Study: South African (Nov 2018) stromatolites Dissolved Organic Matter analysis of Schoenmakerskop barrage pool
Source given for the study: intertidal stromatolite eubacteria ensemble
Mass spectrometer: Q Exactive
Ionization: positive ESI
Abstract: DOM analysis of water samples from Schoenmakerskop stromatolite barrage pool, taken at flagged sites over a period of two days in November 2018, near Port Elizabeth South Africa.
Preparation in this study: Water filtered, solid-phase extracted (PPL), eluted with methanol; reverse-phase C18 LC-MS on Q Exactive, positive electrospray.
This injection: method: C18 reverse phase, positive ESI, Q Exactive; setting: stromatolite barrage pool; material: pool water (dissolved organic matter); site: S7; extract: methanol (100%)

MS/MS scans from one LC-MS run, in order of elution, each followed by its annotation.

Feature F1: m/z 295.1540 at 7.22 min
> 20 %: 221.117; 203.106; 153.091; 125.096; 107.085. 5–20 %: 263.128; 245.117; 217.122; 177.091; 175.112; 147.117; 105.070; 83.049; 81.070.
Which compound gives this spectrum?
Composition C16H23O5+; not identified further. (p = 1.00).
Peak assignments: 263.128 = C15H19O4+ loss of CH4O; 245.117 = C15H17O3+ loss of CH6O2; 221.117 = C13H17O3+ loss of C3H6O2; 217.122 = C14H17O2+ loss of C2H6O3; 203.106 = C13H15O2+ loss of C3H8O3; 177.091 = C11H13O2+ loss of C5H10O3; 175.112 = C12H15O+ loss of C4H8O4; 153.091 = C9H13O2+ loss of C7H10O3; 147.117 = C11H15+ loss of C5H8O5; 125.096 = C8H13O+ loss of C8H10O4; 107.085 = C8H11+ loss of C8H12O5; 105.070 = C8H9+ loss of C8H14O5; 83.049 = C5H7O+; 81.070 = C6H9+

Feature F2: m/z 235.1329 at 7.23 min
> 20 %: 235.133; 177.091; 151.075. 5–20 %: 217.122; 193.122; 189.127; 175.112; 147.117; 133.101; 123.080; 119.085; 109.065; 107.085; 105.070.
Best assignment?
Composition C14H19O3+; not identified further. (p = 1.00).
Peak assignments: 235.133 = C14H19O3+ (precursor); 217.122 = C14H17O2+ loss of H2O; 193.122 = C12H17O2+ loss of C2H2O; 189.127 = C13H17O+ loss of CH2O2; 177.091 = C11H13O2+ loss of C3H6O; 175.112 = C12H15O+ loss of C2H4O2; 151.075 = C9H11O2+ loss of C5H8O; 147.117 = C11H15+ loss of C3H4O3; 119.085 = C9H11+ loss of C5H8O3; 109.065 = C7H9O+ loss of C7H10O2; 107.085 = C8H11+ loss of C6H8O3; 105.070 = C8H9+ loss of C6H10O3

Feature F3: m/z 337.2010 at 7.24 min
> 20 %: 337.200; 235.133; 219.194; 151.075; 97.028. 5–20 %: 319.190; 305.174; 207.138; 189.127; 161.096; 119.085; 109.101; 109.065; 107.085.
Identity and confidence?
Composition C19H29O5+; not identified further. (p = 1.00).
Peak assignments: 337.200 = C19H29O5+ (precursor); 319.190 = C19H27O4+ loss of H2O; 305.174 = C18H25O4+ loss of CH4O; 235.133 = C14H19O3+ loss of C5H10O2; 207.138 = C13H19O2+ loss of C6H10O3; 189.127 = C13H17O+ loss of C6H12O4; 161.096 = C11H13O+ loss of C8H16O4; 151.075 = C9H11O2+ loss of C10H18O3; 119.085 = C9H11+; 109.101 = C8H13+; 109.065 = C7H9O+; 107.085 = C8H11+; 97.028 = C5H5O2+

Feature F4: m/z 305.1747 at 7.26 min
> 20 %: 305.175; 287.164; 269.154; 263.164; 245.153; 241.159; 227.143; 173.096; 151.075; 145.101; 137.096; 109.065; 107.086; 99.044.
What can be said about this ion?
Composition C18H25O4+; not identified further. (p = 1.00).
Peak assignments: 305.175 = C18H25O4+ (precursor); 287.164 = C18H23O3+ loss of H2O; 269.154 = C18H21O2+ loss of 2 H2O; 263.164 = C16H23O3+ loss of C2H2O; 245.153 = C16H21O2+ loss of C2H4O2; 241.159 = C17H21O+ loss of CH2O2 + H2O; 227.143 = C16H19O+ loss of C2H6O3; 173.096 = C12H13O+ loss of C6H12O3; 151.075 = C9H11O2+ loss of C9H14O2; 137.096 = C9H13O+ loss of C9H12O3; 109.065 = C7H9O+ loss of C11H16O3; 107.086 = C8H11+ loss of C10H14O4; 99.044 = C5H7O2+

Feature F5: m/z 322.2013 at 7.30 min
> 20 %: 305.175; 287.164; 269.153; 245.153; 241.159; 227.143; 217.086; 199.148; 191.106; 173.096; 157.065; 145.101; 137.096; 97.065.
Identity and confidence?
Ion C18H28NO4+, likely [M+NH4]+ of C18H24O4; structure open. (p = 0.99).
Peak assignments: 305.175 = C18H25O4+ loss of NH3; 287.164 = C18H23O3+ loss of H2O + NH3; 269.153 = C18H21O2+ loss of 2 H2O + NH3; 245.153 = C16H21O2+ loss of C2H7NO2; 241.159 = C17H21O+ loss of CH7NO3; 227.143 = C16H19O+ loss of C2H9NO3; 199.148 = C15H19+ loss of C3H9NO4; 191.106 = C12H15O2+ loss of C6H13NO2; 173.096 = C12H13O+ loss of C6H15NO3; 157.065 = C11H9O+ loss of C7H19NO3; 137.096 = C9H13O+ loss of C9H15NO3; 97.065 = C6H9O+
